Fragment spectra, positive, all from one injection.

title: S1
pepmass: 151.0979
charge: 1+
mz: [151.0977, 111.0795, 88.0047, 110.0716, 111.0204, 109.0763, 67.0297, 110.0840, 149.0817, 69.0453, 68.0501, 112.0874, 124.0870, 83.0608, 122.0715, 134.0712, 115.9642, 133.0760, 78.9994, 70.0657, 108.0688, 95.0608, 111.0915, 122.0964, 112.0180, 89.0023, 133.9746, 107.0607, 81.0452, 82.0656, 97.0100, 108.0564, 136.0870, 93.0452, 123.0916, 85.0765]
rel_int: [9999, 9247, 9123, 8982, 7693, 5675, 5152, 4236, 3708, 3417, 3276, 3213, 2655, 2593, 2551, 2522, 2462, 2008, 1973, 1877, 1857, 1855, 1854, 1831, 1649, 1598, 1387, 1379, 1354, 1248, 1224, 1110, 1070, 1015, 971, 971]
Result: The ion is C7H11N4+. Confidence 0.91. Observed at 5.5 min.
Peak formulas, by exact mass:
- 67.0297 C3H3N2+ loss of C4H8N2
- 68.0501 C4H6N+ loss of C3H5N3
- 69.0453 C3H5N2+ loss of C4H6N2
- 70.0657 C4H8N+ loss of C3H3N3
- 81.0452 C4H5N2+ loss of C3H6N2
- 82.0656 C5H8N+ loss of C2H3N3
- 83.0608 C4H7N2+ loss of C3H4N2
- 85.0765 C4H9N2+ loss of C3H2N2
- 93.0452 C5H5N2+ loss of C2H6N2
- 95.0608 C5H7N2+ loss of C2H4N2
- 107.0607 C6H7N2+ loss of CH4N2
- 108.0564 C5H6N3+ loss of C2H5N
- 108.0688 C6H8N2+•
- 109.0763 C6H9N2+ loss of CH2N2
- 110.0716 C5H8N3+ loss of C2H3N
- 111.0915 C6H11N2+ loss of CN2
- 112.0874 C5H10N3+ loss of C2HN
- 122.0715 C6H8N3+ loss of CH3N
- 124.0870 C6H10N3+ loss of HCN
- 134.0712 C7H8N3+ loss of NH3
- 151.0977 C7H11N4+ precursor

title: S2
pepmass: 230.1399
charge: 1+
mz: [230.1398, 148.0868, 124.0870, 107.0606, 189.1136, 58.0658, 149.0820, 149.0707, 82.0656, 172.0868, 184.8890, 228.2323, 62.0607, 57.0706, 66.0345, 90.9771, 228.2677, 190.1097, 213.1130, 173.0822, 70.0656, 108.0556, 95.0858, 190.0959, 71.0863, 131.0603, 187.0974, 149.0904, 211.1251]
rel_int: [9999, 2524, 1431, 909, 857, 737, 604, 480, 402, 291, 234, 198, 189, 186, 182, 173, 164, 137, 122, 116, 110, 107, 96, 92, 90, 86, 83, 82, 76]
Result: The ion is C12H16N5+. Confidence 1.00. Observed at 5.6 min.
Peak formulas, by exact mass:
- 57.0706 C4H9+
- 58.0658 C3H8N+
- 66.0345 C4H4N+
- 70.0656 C4H8N+
- 82.0656 C5H8N+
- 107.0606 C6H7N2+
- 108.0556 C5H6N3+
- 124.0870 C6H10N3+
- 148.0868 C8H10N3+ loss of C4H6N2
- 149.0707 C6H7N5+•
- 149.0820 C7H9N4+ loss of C5H7N
- 172.0868 C10H10N3+ loss of C2H6N2
- 173.0822 C9H9N4+ loss of C3H7N
- 189.1136 C10H13N4+ loss of C2H3N
- 190.1097 C9H12N5+ loss of C3H4
- 213.1130 C12H13N4+ loss of NH3
- 230.1398 C12H16N5+ precursor

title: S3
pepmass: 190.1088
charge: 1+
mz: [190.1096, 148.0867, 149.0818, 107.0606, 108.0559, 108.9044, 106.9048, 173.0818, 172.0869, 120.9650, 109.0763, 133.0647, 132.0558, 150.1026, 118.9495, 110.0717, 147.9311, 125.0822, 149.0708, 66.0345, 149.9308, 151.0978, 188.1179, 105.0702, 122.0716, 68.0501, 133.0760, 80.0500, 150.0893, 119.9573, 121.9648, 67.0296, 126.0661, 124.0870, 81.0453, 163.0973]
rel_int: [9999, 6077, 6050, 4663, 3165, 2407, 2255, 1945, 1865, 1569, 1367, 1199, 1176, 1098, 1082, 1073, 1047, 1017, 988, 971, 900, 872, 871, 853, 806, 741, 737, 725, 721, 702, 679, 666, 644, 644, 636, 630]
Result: The ion is C9H12N5+. Confidence 0.99. Observed at 5.6 min.
Peak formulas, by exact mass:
- 66.0345 C4H4N+
- 67.0296 C3H3N2+
- 68.0501 C4H6N+
- 80.0500 C5H6N+
- 81.0453 C4H5N2+
- 107.0606 C6H7N2+ loss of C3H5N3
- 108.0559 C5H6N3+ loss of C4H6N2
- 109.0763 C6H9N2+ loss of C3H3N3
- 110.0717 C5H8N3+ loss of C4H4N2
- 122.0716 C6H8N3+ loss of C3H4N2
- 124.0870 C6H10N3+ loss of C3H2N2
- 125.0822 C5H9N4+ loss of C4H3N
- 132.0558 C7H6N3+ loss of C2H6N2
- 133.0760 C8H9N2+ loss of CH3N3
- 148.0867 C8H10N3+ loss of CH2N2
- 149.0818 C7H9N4+ loss of C2H3N
- 150.0893 C7H10N4+•
- 150.1026 C8H12N3+ loss of CN2
- 151.0978 C7H11N4+ loss of C2HN
- 163.0973 C8H11N4+ loss of HCN
- 173.0818 C9H9N4+ loss of NH3
- 190.1096 C9H12N5+ precursor

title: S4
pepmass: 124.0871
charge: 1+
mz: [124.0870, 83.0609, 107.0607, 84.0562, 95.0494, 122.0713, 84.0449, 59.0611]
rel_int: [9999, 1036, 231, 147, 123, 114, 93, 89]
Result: The ion is C6H10N3+. Confidence 0.99. Observed at 5.7 min.
Peak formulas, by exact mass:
- 59.0611 C2H7N2+ loss of C4H3N
- 83.0609 C4H7N2+ loss of C2H3N
- 84.0562 C3H6N3+ loss of C3H4
- 107.0607 C6H7N2+ loss of NH3
- 124.0870 C6H10N3+ precursor

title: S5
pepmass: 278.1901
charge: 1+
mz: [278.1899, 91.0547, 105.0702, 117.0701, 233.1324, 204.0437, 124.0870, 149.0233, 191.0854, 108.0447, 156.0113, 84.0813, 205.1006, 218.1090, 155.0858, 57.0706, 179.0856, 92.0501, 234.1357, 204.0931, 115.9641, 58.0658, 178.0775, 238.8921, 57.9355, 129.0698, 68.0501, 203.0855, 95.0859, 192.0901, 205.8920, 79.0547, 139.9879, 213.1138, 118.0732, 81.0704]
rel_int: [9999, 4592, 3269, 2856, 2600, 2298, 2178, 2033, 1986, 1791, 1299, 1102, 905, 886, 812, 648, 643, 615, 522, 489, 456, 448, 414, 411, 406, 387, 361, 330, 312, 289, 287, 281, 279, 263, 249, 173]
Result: The ion is C20H24N+. Confidence 1.00. Observed at 5.7 min.
Peak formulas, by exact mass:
- 57.0706 C4H9+
- 58.0658 C3H8N+
- 68.0501 C4H6N+
- 79.0547 C6H7+
- 84.0813 C5H10N+
- 91.0547 C7H7+
- 92.0501 C6H6N+
- 95.0859 C7H11+
- 105.0702 C8H9+
- 117.0701 C9H9+
- 129.0698 C10H9+
- 155.0858 C12H11+
- 179.0856 C14H11+ loss of C6H13N
- 191.0854 C15H11+ loss of C5H13N
- 204.0931 C16H12+•
- 205.1006 C16H13+ loss of C4H11N
- 218.1090 C17H14+•
- 233.1324 C18H17+ loss of C2H7N
- 278.1899 C20H24N+ precursor

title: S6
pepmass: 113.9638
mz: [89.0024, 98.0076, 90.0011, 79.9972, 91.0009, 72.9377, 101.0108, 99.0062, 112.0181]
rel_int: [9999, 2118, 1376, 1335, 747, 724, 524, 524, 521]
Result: No confident match or formula. Observed at 5.7 min.

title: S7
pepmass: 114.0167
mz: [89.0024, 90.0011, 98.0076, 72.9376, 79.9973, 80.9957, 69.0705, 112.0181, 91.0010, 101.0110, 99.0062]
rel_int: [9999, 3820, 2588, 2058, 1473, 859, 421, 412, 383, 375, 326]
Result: No confident match or formula. Observed at 5.8 min.

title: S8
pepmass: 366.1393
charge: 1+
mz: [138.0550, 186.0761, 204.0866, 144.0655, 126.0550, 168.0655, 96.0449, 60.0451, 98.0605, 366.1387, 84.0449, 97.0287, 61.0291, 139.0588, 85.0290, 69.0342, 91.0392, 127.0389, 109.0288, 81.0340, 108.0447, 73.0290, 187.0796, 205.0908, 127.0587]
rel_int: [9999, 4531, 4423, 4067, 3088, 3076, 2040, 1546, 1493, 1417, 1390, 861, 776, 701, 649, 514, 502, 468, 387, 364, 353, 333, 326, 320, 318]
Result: The ion is C14H24NO10+. Likely class: Organooxygen compounds. Confidence 1.00. Observed at 5.8 min.
Peak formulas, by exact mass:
- 60.0451 C2H6NO+
- 61.0291 C2H5O2+
- 69.0342 C4H5O+
- 84.0449 C4H6NO+
- 85.0290 C4H5O2+
- 91.0392 C3H7O3+
- 96.0449 C5H6NO+
- 97.0287 C5H5O2+
- 98.0605 C5H8NO+
- 126.0550 C6H8NO2+
- 127.0389 C6H7O3+
- 138.0550 C7H8NO2+
- 144.0655 C6H10NO3+
- 168.0655 C8H10NO3+
- 186.0761 C8H12NO4+
- 204.0866 C8H14NO5+
- 366.1387 C14H24NO10+ precursor

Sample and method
Source: Mus musculus
Instrument: Q Exactive
Preparation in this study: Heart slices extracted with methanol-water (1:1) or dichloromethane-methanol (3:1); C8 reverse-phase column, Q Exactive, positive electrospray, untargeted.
This injection: run type: standard; method: C8 column, positive mode, Q Exactive
Dataset: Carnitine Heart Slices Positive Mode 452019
